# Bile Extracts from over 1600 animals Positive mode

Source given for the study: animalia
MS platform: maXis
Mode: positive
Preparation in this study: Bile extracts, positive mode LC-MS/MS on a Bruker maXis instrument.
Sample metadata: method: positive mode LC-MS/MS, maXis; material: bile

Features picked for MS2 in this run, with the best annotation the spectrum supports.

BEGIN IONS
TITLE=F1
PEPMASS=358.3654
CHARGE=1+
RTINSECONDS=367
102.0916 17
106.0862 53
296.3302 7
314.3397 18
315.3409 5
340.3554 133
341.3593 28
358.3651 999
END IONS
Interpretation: Composition C22H48NO2+; not identified further.
Peak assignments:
- 296.3302 = C20H42N+ (C2H6O2 lost)
- 314.3397 = C20H44NO+ (C2H4O lost)
- 340.3554 = C22H46NO+ (H2O lost)
- 358.3651 = C22H48NO2+ (precursor)

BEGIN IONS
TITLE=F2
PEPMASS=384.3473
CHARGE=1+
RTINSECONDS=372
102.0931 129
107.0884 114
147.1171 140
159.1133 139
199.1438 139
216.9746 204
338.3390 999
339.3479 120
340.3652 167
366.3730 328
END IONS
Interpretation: Composition C23H46NO3+; not identified further.
Peak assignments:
- 147.1171 = C11H15+
- 338.3390 = C22H44NO+ (CH2O2 lost)

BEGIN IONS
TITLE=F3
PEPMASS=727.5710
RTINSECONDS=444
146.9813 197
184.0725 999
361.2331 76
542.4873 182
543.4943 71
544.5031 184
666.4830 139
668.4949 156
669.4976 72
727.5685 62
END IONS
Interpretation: No confident match or formula.

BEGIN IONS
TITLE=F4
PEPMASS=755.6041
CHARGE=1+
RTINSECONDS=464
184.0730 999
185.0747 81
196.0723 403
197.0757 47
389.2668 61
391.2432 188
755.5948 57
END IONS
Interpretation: [M+H]+ of SM 38:3;O2, C43H83N2O6P.
Peak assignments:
- 184.0730 = C5H15NO4P+
- 196.0723 = C6H15NO4P+
